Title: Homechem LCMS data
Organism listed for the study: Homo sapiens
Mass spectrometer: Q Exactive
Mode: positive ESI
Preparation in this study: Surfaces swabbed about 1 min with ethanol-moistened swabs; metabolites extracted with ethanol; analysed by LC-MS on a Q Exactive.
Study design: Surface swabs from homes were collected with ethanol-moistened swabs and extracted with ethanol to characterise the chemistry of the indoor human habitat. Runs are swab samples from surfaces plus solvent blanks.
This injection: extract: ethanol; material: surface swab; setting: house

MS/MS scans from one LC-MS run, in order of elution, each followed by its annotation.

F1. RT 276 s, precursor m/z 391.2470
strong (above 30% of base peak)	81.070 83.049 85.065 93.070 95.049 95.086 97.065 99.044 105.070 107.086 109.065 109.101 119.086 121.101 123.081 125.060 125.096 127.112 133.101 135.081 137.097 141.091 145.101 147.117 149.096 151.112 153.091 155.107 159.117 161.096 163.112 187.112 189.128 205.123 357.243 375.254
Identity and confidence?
Composition C23H35O5+; not identified further. (p = 0.97).
Assigned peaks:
- 205.123: C13H17O2+
- 189.128: C13H17O+
- 187.112: C13H15O+
- 163.112: C11H15O+
- 161.096: C11H13O+
- 159.117: C12H15+
- 155.107: C9H15O2+
- 153.091: C9H13O2+
- 151.112: C10H15O+
- 149.096: C10H13O+
- 147.117: C11H15+
- 145.101: C11H13+
- 141.091: C8H13O2+
- 137.097: C9H13O+
- 127.112: C8H15O+
- 125.060: C7H9O2+
- 119.086: C9H11+
- 109.101: C8H13+
- 109.065: C7H9O+
- 107.086: C8H11+
- 105.070: C8H9+
- 99.044: C5H7O2+
- 97.065: C6H9O+
- 95.086: C7H11+
- 95.049: C6H7O+
- 93.070: C7H9+
- 85.065: C5H9O+
- 83.049: C5H7O+
- 81.070: C6H9+

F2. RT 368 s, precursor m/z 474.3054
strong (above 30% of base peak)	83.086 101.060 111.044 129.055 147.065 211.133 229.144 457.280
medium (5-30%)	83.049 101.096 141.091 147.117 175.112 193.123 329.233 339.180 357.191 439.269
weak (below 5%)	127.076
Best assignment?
Likely formula C24H40O8 ([M+NH4]+, ion C24H44NO8+). (p = 0.95).
Assigned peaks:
- 457.280: C24H41O8+ (NH3 lost)
- 439.269: C24H39O7+ (H2O + NH3 lost)
- 357.191: C18H29O7+
- 329.233: C18H33O5+
- 229.144: C12H21O4+
- 211.133: C12H19O3+
- 193.123: C12H17O2+
- 175.112: C12H15O+
- 147.117: C11H15+
- 147.065: C6H11O4+
- 141.091: C8H13O2+
- 129.055: C6H9O3+
- 127.076: C7H11O2+
- 111.044: C6H7O2+
- 101.096: C6H13O+
- 101.060: C5H9O2+
- 83.086: C6H11+
- 83.049: C5H7O+
Structure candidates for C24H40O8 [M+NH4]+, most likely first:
- O=C1CCCCC(=O)OCCCCCCOC(=O)CCCCC(=O)OCCCCCCO1 (in silico) (21%)
- none of these (79%)

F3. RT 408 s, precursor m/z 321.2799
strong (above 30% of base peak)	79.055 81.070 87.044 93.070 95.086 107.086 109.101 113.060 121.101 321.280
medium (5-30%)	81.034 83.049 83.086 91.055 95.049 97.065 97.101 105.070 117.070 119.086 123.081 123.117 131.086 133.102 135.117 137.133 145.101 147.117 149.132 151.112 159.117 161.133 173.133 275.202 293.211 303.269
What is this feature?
Composition C21H37O2+; not identified further. (p = 1.00).
Assigned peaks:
- 321.280: C21H37O2+ (precursor)
- 303.269: C21H35O+ (H2O lost)
- 173.133: C13H17+
- 161.133: C12H17+
- 159.117: C12H15+
- 151.112: C10H15O+
- 149.132: C11H17+
- 147.117: C11H15+
- 145.101: C11H13+
- 137.133: C10H17+
- 135.117: C10H15+
- 131.086: C10H11+
- 123.117: C9H15+
- 119.086: C9H11+
- 117.070: C9H9+
- 113.060: C6H9O2+
- 109.101: C8H13+
- 107.086: C8H11+
- 105.070: C8H9+
- 97.101: C7H13+
- 97.065: C6H9O+
- 95.086: C7H11+
- 95.049: C6H7O+
- 93.070: C7H9+
- 91.055: C7H7+
- 87.044: C4H7O2+
- 83.086: C6H11+
- 83.049: C5H7O+
- 81.070: C6H9+
- 81.034: C5H5O+
- 79.055: C6H7+

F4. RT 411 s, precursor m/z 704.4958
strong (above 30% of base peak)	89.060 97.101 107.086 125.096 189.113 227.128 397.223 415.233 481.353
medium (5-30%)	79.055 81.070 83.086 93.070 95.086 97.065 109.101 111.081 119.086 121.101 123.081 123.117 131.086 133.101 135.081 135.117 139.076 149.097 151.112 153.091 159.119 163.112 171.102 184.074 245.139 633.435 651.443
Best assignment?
Likely formula C37H66O11 ([M+NH4]+, ion C37H70NO11+). (p = 0.99).
Assigned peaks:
- 633.435: C37H61O8+ (H9NO3 lost)
- 481.353: C28H49O6+
- 415.233: C21H35O8+
- 245.139: C12H21O5+
- 227.128: C12H19O4+
- 189.113: C9H17O4+
- 184.074: C9H12O4+•
- 171.102: C9H15O3+
- 163.112: C11H15O+
- 153.091: C9H13O2+
- 151.112: C10H15O+
- 149.097: C10H13O+
- 139.076: C8H11O2+
- 135.117: C10H15+
- 131.086: C10H11+
- 123.117: C9H15+
- 119.086: C9H11+
- 111.081: C7H11O+
- 109.101: C8H13+
- 107.086: C8H11+
- 97.101: C7H13+
- 97.065: C6H9O+
- 95.086: C7H11+
- 93.070: C7H9+
- 83.086: C6H11+
- 81.070: C6H9+
- 79.055: C6H7+

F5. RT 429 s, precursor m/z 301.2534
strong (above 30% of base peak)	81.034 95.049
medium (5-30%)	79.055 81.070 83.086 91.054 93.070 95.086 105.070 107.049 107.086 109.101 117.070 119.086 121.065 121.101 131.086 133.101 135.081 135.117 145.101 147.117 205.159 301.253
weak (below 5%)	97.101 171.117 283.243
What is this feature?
Composition C21H33O+; not identified further. (p = 0.99).
Assigned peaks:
- 301.253: C21H33O+ (precursor)
- 283.243: C21H31+ (H2O lost)
- 205.159: C14H21O+ (C7H12 lost)
- 171.117: C13H15+
- 147.117: C11H15+
- 145.101: C11H13+
- 135.117: C10H15+
- 131.086: C10H11+
- 121.065: C8H9O+
- 119.086: C9H11+
- 117.070: C9H9+
- 109.101: C8H13+
- 107.086: C8H11+
- 107.049: C7H7O+
- 105.070: C8H9+
- 97.101: C7H13+
- 95.086: C7H11+
- 95.049: C6H7O+
- 93.070: C7H9+
- 91.054: C7H7+
- 83.086: C6H11+
- 81.070: C6H9+
- 81.034: C5H5O+
- 79.055: C6H7+
Structure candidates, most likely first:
- 2-[(1E,8Z,11Z)-heptadeca-1,8,11-trienyl]furan, CCCCCC=CCC=CCCCCCC=Cc1ccco1 as [M+H]+ (44%)
- 1,4-Epoxy-16-hydroxyheneicos-1,3,12,14-tetraene, CCCCCC(O)C=CC=CCCCCCCCc1ccco1 as [M+H-H2O]+ (9%)
- none of these (47%)

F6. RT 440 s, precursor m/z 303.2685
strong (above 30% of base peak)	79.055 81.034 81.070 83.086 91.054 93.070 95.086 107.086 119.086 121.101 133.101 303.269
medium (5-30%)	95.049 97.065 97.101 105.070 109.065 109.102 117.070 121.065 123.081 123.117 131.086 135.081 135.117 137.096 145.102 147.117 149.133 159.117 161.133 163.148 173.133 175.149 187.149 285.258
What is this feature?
Composition C21H35O+; not identified further. (p = 1.00).
Assigned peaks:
- 303.269: C21H35O+ (precursor)
- 285.258: C21H33+ (H2O lost)
- 187.149: C14H19+
- 175.149: C13H19+
- 173.133: C13H17+
- 163.148: C12H19+
- 161.133: C12H17+
- 159.117: C12H15+
- 149.133: C11H17+
- 147.117: C11H15+
- 145.102: C11H13+
- 137.096: C9H13O+
- 135.117: C10H15+
- 131.086: C10H11+
- 123.117: C9H15+
- 121.065: C8H9O+
- 119.086: C9H11+
- 117.070: C9H9+
- 109.102: C8H13+
- 109.065: C7H9O+
- 107.086: C8H11+
- 105.070: C8H9+
- 97.101: C7H13+
- 97.065: C6H9O+
- 95.086: C7H11+
- 95.049: C6H7O+
- 93.070: C7H9+
- 91.054: C7H7+
- 83.086: C6H11+
- 81.070: C6H9+
- 81.034: C5H5O+
- 79.055: C6H7+
Structure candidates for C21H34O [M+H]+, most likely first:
- 2-[(8Z,11Z)-heptadeca-8,11-dienyl]furan, CCCCCC=CCC=CCCCCCCCc1ccco1 (11%)
- none of these (89%)

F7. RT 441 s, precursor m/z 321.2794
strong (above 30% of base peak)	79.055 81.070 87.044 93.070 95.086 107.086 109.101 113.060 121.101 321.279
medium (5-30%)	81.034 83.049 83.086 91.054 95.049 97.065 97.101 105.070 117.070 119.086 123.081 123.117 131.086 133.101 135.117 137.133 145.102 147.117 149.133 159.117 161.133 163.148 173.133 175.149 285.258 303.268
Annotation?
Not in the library, but it fragments like FA 20:2 offset by +12.0000 = +C. Formula C21H36O2, [M+H]+. The link is tentative.
Assigned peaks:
- 321.279: C21H37O2+ (precursor)
- 303.268: C21H35O+ (H2O lost)
- 285.258: C21H33+ (2 H2O lost)
- 175.149: C13H19+
- 173.133: C13H17+
- 163.148: C12H19+
- 161.133: C12H17+
- 159.117: C12H15+
- 149.133: C11H17+
- 147.117: C11H15+
- 145.102: C11H13+
- 137.133: C10H17+
- 135.117: C10H15+
- 131.086: C10H11+
- 123.117: C9H15+
- 119.086: C9H11+
- 117.070: C9H9+
- 109.101: C8H13+
- 107.086: C8H11+
- 105.070: C8H9+
- 97.101: C7H13+
- 97.065: C6H9O+
- 95.086: C7H11+
- 95.049: C6H7O+
- 93.070: C7H9+
- 91.054: C7H7+
- 83.086: C6H11+
- 83.049: C5H7O+
- 81.070: C6H9+
- 79.055: C6H7+

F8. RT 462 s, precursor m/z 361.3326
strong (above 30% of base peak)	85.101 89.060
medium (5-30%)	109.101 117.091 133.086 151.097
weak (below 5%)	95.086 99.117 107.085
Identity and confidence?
Likely formula C21H44O4 ([M+H]+, ion C21H45O4+). (p = 0.98).
Assigned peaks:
- 151.097: C6H15O4+
- 117.091: C6H13O2+
- 109.101: C8H13+
- 107.085: C8H11+
- 99.117: C7H15+
- 95.086: C7H11+
- 85.101: C6H13+
Structure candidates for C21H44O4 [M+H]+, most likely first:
- 2-[2-(2-pentadecoxyethoxy)ethoxy]ethanol, CCCCCCCCCCCCCCCOCCOCCOCCO (37%)
- none of these (63%)
